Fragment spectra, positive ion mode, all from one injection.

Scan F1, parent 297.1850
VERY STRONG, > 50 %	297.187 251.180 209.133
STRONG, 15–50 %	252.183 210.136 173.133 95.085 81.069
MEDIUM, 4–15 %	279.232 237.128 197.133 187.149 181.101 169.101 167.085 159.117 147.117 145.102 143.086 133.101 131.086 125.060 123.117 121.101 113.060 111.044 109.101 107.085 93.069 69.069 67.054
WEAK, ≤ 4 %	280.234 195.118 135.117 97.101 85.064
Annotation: The ion is C20H25O2+. (p = 1.00). Elutes at 233 s.

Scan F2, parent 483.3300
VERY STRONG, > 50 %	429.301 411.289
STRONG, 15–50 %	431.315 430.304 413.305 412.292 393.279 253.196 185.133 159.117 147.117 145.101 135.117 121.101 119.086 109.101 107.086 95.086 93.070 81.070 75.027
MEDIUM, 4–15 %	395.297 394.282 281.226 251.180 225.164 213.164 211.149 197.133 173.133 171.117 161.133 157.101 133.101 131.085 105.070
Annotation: Likely formula C27H46O7 ([M+H]+, ion C27H47O7+). Class: Steroids and steroid derivatives. (p = 0.95). Elutes at 234 s.

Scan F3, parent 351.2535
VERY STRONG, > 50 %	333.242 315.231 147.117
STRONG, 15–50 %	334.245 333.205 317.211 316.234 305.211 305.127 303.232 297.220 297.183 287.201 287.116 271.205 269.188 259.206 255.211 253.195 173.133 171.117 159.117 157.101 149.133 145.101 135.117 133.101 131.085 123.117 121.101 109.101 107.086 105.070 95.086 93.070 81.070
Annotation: The ion is C21H35O4+. Class: Steroids and steroid derivatives. (p = 1.00). Elutes at 235 s.

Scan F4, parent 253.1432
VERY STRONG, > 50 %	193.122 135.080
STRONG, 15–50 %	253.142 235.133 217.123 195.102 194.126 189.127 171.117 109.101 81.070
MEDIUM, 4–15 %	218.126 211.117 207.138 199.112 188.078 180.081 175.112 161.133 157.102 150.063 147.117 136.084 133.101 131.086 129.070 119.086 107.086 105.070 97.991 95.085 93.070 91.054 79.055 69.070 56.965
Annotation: Likely formula C14H20O4 ([M+H]+, ion C14H21O4+). (p = 0.82). Elutes at 237 s.

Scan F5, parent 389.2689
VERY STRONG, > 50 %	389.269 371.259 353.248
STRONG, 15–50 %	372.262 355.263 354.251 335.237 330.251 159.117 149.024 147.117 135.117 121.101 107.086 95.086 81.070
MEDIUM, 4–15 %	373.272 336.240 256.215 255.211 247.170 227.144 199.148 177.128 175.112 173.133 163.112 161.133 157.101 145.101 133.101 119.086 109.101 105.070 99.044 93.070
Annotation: The ion is C24H37O4+. (p = 1.00). Elutes at 238 s.

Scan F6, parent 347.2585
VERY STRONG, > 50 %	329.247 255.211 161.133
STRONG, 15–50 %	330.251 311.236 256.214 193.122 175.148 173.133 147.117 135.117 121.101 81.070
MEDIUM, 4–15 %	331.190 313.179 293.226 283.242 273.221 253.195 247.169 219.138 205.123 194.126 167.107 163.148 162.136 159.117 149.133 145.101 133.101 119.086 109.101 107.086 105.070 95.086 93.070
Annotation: The ion is C22H35O3+. Class: Steroids and steroid derivatives. (p = 1.00). Elutes at 238 s.
Candidates, with the chance of each: CC1C(=O)OC2CC3C4CCC5CC(O)CCC5(C)C4CCC3(C)C21 as [M+H]+: 13%; Dinordeoxycholic acid, CC(C(=O)O)C1CCC2C3CCC4CC(O)CCC4(C)C3CC(O)C12C as [M+H-H2O]+: 6%; Bis-nor-chenodeoxycholic-acid, CC(C(=O)O)C1CCC2C3C(O)CC4CC(O)CCC4(C)C3CCC12C as [M+H-H2O]+: 4%; something else: 77%

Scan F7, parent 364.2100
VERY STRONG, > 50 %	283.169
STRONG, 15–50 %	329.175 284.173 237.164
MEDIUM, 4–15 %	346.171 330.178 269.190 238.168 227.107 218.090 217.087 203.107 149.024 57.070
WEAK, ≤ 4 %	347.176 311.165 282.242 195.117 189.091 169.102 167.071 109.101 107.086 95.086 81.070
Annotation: Likely formula C20H26O5 ([M+NH4]+, ion C20H30NO5+). Class: Prenol lipids. (p = 0.97). Elutes at 239 s.
Candidates for C20H26O5 [M+NH4]+, with the chance of each: CC(C(=O)O)c1ccc2c(c1)C(O)CC1C(C)(C(=O)O)CCCC21C (in silico): 8%; CC(CO)c1ccc2c(c1)C(=O)CC1C(C)(C(=O)O)CCC(O)C21C: 5%; something else: 87%

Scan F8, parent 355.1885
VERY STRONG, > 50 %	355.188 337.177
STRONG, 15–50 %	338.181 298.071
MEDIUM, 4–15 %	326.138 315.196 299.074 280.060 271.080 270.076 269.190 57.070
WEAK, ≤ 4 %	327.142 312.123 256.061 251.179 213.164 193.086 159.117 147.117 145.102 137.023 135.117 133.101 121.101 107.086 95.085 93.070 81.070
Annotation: Likely formula C20H28O4 ([M+Na]+, ion C20H28NaO4+). (p = 0.94). Elutes at 239 s.

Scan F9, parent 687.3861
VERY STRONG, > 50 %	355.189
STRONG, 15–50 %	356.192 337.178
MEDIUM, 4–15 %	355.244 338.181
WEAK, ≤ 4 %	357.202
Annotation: The ion is C40H56NaO8+. (p = 0.96). Elutes at 239 s.

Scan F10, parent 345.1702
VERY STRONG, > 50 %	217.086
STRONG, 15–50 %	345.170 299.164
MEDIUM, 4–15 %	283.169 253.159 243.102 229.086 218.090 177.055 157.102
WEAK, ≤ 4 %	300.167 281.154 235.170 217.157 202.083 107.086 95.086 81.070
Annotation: Likely formula C20H24O5 ([M+H]+, ion C20H25O5+). (p = 0.98). Elutes at 240 s.
Candidates for C20H24O5 [M+H]+, with the chance of each: CC(C(=O)O)c1ccc2c(c1)C(=O)CC1C(C)(C(=O)O)CCCC21C (in silico): 19%; CC1(C(=O)O)CCCC2(C)C3=C(CCC12)C(=O)C1=C(CC3)C(=O)OC1: 5%; something else: 76%

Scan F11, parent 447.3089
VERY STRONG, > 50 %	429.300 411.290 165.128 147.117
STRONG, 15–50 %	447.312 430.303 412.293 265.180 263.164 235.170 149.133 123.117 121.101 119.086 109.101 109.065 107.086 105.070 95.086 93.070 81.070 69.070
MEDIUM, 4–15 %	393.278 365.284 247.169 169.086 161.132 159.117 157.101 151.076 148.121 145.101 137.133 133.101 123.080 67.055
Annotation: The ion is C27H43O5+. (p = 0.93). Elutes at 240 s.

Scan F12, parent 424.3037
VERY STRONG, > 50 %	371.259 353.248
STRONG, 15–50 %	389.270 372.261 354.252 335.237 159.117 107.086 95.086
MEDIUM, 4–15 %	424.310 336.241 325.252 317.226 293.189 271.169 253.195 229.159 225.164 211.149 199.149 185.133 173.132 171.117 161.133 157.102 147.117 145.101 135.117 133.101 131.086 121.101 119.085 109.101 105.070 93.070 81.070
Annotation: Formula C24H38O5, ion [M+NH4]+. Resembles 3-Dehydrocholic acid (CC(CCC(=O)O)C1CCC2C3C(O)CC4CC(=O)CCC4(C)C3CC(O)C12C) but not peak for peak; possibly an isomer. (Lipids and lipid-like molecules / Steroids and steroid derivatives). Elutes at 241 s.

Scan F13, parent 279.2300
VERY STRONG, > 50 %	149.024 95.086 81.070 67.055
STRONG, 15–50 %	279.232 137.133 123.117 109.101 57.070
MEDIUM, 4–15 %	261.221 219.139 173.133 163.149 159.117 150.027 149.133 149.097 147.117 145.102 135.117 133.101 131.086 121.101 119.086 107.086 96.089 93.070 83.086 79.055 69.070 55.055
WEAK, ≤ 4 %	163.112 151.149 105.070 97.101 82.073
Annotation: The ion is C18H31O2+. Class: Fatty Acyls. (p = 1.00). Elutes at 242 s.

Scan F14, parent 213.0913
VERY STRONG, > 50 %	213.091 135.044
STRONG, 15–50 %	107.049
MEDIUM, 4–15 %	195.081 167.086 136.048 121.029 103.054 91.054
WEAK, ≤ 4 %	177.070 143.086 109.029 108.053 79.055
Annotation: The ion is C14H13O2+. Class: Stilbenes. (p = 1.00). Elutes at 243 s.

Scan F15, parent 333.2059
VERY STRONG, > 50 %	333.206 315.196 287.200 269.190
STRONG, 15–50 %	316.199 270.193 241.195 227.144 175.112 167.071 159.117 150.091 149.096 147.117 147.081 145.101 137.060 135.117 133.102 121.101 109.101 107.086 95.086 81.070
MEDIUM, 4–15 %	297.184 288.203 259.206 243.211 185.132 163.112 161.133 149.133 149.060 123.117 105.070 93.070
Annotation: Likely formula C20H28O4 ([M+H]+, ion C20H29O4+). (p = 0.93). Elutes at 243 s.

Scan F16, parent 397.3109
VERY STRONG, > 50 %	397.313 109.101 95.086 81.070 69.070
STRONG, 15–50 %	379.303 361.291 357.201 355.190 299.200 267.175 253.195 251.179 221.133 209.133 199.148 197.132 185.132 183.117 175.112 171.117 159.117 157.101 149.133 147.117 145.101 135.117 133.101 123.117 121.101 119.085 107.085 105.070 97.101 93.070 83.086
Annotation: The ion is C27H41O2+. Class: Steroids and steroid derivatives. (p = 1.00). Elutes at 246 s.

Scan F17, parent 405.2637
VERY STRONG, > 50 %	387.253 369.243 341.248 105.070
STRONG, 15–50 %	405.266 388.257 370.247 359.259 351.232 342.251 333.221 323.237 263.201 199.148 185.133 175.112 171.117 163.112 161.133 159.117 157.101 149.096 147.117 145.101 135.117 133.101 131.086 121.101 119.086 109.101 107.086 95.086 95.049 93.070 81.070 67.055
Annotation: Likely formula C24H36O5 ([M+H]+, ion C24H37O5+). Class: Steroids and steroid derivatives. (p = 0.90). Elutes at 249 s.
Candidates for C24H36O5 [M+H]+, with the chance of each: 6,7-diketolithocholic acid, CC(CCC(=O)O)C1CCC2C3C(=O)C(=O)C4CC(O)CCC4(C)C3CCC12C: 5%; CC(CCC(=O)O)C1CCC2C3CCC4CC(O)C(=O)C(=O)C4(C)C3CCC12C: 4%; 2beta,3beta-Dihydroxy-6-oxo-5alpha-chol-7-en-24-oic acid, CC(CCC(=O)O)C1CCC2C3=CC(=O)C4CC(O)C(O)CC4(C)C3CCC21C: 4%; something else: 87%

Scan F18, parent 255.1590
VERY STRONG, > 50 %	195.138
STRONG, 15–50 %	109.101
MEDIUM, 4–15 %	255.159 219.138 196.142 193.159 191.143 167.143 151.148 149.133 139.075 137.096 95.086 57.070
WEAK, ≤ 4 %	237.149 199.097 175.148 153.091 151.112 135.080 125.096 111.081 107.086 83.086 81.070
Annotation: The ion is C14H23O4+. (p = 0.99). Elutes at 250 s.

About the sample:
Organism: Rattus norvegicus
Instrument: Q Exactive
Material: feces
Data set: ONR RatStudy
